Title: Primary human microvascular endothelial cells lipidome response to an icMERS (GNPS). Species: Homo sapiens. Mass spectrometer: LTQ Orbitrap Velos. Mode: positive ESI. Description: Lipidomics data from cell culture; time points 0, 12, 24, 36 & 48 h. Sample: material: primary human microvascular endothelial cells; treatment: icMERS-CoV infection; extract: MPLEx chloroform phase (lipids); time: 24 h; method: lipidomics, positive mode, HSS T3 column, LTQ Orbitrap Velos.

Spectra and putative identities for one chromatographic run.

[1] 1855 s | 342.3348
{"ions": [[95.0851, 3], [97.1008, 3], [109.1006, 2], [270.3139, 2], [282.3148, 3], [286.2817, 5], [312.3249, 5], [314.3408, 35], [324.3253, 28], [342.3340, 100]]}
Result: Best ion formula, uncertain: C21H44NO2+. Estimated probability 0.51.

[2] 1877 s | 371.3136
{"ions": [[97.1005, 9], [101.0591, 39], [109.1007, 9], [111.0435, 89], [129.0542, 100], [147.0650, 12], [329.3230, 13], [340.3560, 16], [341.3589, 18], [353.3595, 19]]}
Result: Ion C22H43O4+, likely [M+H]+ of C22H42O4; structure open. Likely class: Fatty Acyls. Estimated probability 0.99.
Chance of each structure for C22H42O4 [M+H]+: Dioctyl adipate, CCCCCCCCOC(=O)CCCCC(=O)OCCCCCCCC, p=0.30; Di(2-ethylhexyl) adipate, CCCCC(CC)COC(=O)CCCCC(=O)OCC(CC)CCCC, p=0.23; 6-hexadecoxy-6-oxohexanoic acid, CCCCCCCCCCCCCCCCOC(=O)CCCCC(=O)O, p=0.12; 6-hexadecan-7-yloxy-6-oxohexanoic acid, CCCCCCCCCC(CCCCCC)OC(=O)CCCCC(=O)O, p=0.06; none of these, p=0.29

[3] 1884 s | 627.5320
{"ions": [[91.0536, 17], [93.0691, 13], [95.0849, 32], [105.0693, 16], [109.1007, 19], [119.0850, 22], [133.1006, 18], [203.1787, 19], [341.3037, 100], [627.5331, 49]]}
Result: Ion C41H71O4+, likely [M+H-H2O]+ of C41H72O5; structure open. Likely class: Glycerolipids. Estimated probability 0.95.

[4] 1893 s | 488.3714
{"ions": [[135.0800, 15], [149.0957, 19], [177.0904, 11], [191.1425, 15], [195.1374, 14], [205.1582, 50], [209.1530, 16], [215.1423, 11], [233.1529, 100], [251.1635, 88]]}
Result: Ion formula C30H50NO4+; adduct and structure open. Estimated probability 0.99.

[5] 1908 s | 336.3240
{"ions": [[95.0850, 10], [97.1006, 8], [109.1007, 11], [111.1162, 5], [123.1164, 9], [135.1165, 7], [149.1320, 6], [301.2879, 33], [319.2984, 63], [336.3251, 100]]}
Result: Ion formula C22H42NO+; adduct and structure open. Estimated probability 0.99.

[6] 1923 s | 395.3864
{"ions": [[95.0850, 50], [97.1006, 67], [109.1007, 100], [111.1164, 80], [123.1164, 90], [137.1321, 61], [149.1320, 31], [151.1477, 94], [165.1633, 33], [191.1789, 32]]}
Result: Ion C26H51O2+, likely [M+H]+ of C26H50O2; structure open. Estimated probability 0.81.

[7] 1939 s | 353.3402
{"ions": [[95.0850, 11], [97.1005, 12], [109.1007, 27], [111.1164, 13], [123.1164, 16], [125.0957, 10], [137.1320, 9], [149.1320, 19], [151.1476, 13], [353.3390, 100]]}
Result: Ion C23H45O2+, likely [M+H]+ of C23H44O2; structure open. Estimated probability 0.91.

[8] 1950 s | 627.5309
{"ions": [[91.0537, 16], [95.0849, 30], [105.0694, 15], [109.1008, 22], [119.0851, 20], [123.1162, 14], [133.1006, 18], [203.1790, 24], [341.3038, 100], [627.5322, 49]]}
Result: Ion C41H71O4+, likely [M+H-H2O]+ of C41H72O5; structure open. Likely class: Glycerolipids. Estimated probability 0.95.

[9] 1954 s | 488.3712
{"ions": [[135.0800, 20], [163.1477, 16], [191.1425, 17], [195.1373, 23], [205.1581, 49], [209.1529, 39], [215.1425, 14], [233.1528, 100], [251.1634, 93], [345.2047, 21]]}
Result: Ion formula C30H50NO4+; adduct and structure open. Estimated probability 0.99.

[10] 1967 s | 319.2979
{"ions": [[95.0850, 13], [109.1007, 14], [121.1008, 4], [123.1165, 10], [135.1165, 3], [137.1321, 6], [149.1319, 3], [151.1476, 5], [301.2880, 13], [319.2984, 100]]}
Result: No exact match. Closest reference: FA 18:2 ([M+H-H2O]+ 263.2369), shifted by +56.0626 (+C4H8). 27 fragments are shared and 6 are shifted. That gives C22H39O+. Likely change: C4H8 more (longer chain). The link is tentative.

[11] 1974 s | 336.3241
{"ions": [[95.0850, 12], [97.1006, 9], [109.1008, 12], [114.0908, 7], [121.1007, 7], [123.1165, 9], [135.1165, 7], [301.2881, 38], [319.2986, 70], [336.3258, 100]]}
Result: Ion formula C22H42NO+; adduct and structure open. Estimated probability 0.98.

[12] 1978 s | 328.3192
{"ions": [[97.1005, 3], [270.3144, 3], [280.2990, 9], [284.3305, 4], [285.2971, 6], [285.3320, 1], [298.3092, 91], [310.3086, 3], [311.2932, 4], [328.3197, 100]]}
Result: Ion C20H42NO2+, likely [M+H]+ of C20H41NO2; structure open. Estimated probability 0.90.
Chance of each structure for C20H41NO2 [M+H]+: NAE 18:0, CCCCCCCCCCCCCCCCCC(=O)NCCO, p=0.42; N,N-Dimethylsphingosine, CCCCCCCCCCCCCC=CC(O)C(CO)N(C)C, p=0.03; none of these, p=0.55

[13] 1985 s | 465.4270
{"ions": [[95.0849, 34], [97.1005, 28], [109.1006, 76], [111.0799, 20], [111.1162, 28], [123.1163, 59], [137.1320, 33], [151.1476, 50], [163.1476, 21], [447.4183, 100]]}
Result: Ion formula C30H57O3+; adduct and structure open. Estimated probability 0.97.

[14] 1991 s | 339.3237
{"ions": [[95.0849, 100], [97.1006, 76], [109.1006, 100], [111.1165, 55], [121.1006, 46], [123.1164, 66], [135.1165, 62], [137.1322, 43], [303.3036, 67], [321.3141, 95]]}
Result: Tentative: FA 22:1 (C22H42O2, [M+H]+). Belongs to fatty acid.

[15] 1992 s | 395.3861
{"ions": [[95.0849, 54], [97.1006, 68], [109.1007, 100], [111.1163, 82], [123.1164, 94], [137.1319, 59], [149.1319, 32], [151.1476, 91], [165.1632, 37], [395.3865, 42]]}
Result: Ion C26H51O2+, likely [M+H]+ of C26H50O2; structure open. Estimated probability 0.81.

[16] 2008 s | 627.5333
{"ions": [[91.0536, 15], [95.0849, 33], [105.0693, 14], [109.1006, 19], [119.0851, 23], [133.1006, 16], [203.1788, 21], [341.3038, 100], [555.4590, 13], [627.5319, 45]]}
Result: Ion C41H71O4+, likely [M+H-H2O]+ of C41H72O5; structure open. Likely class: Glycerolipids. Estimated probability 0.95.

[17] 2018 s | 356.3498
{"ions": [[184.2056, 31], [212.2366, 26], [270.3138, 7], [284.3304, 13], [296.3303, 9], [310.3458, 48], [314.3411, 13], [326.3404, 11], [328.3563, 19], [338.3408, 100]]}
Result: Best ion formula, uncertain: C22H46NO2+. Estimated probability 0.80.

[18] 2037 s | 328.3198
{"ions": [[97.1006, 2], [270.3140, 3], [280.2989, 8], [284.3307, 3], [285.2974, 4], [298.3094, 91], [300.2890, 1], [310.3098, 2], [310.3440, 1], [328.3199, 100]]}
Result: Ion C20H42NO2+, likely [M+H]+ of C20H41NO2; structure open. Estimated probability 0.90.
Chance of each structure for C20H41NO2 [M+H]+: NAE 18:0, CCCCCCCCCCCCCCCCCC(=O)NCCO, p=0.42; N,N-Dimethylsphingosine, CCCCCCCCCCCCCC=CC(O)C(CO)N(C)C, p=0.03; none of these, p=0.55

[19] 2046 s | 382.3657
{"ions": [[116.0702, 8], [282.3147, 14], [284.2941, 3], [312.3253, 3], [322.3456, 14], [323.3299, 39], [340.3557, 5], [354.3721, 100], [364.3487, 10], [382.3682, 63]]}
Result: Ion C24H48NO2+, likely [M+H]+ of C24H47NO2; structure open. Estimated probability 0.76.

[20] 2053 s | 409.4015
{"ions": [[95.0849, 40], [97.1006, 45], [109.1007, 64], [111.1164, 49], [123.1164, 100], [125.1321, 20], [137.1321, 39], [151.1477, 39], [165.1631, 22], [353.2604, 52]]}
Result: Ion C27H53O2+, likely [M+H]+ of C27H52O2; structure open. Estimated probability 0.93.

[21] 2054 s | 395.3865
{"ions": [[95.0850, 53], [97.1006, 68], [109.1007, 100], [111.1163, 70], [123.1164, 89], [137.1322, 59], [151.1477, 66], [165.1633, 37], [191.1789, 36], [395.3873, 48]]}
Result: Ion C26H51O2+, likely [M+H]+ of C26H50O2; structure open. Estimated probability 0.81.

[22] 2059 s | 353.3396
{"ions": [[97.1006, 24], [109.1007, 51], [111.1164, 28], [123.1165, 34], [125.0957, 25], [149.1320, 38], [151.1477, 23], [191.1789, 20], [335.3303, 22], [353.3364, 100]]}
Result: Ion C23H45O2+, likely [M+H]+ of C23H44O2; structure open. Estimated probability 0.91.

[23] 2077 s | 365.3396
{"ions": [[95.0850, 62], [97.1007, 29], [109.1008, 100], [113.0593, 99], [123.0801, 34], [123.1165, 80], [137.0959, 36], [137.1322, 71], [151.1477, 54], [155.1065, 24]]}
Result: Ion formula C24H45O2+; adduct and structure open. Estimated probability 0.96.

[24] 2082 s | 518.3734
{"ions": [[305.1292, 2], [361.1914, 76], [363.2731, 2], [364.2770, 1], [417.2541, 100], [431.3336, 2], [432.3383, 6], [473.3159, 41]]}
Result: Not annotated.

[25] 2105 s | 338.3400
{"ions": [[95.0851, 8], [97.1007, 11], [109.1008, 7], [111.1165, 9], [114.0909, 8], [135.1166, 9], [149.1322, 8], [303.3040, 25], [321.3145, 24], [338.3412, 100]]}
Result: FA 22:1 amide, C22H43NO, [M+H]+ (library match). (fatty acid amide)

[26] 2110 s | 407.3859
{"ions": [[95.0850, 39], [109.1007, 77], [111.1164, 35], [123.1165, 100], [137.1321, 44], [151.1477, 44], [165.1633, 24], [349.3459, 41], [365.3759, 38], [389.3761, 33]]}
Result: Ion C27H51O2+, likely [M+H]+ of C27H50O2; structure open. Estimated probability 0.91.

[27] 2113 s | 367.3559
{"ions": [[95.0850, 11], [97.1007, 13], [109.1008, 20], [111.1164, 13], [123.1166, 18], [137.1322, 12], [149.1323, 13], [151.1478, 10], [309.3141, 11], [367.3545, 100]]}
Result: Ion C24H47O2+, likely [M+H]+ of C24H46O2; structure open. Estimated probability 0.93.

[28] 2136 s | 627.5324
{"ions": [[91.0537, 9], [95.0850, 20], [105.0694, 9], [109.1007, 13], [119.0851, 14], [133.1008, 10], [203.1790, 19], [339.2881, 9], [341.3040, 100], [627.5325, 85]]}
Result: Ion C41H71O4+, likely [M+H-H2O]+ of C41H72O5; structure open. Likely class: Glycerolipids. Estimated probability 0.95.

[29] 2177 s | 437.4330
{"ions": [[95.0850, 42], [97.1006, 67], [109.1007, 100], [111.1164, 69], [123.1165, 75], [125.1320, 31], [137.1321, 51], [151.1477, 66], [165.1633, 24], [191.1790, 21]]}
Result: Ion formula C29H57O2+; adduct and structure open. Estimated probability 0.96.

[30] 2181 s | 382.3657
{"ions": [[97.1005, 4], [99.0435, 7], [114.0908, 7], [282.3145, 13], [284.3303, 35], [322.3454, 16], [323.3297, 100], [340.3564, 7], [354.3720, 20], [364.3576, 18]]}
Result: Ion C24H48NO2+, likely [M+H]+ of C24H47NO2; structure open. Estimated probability 0.72.
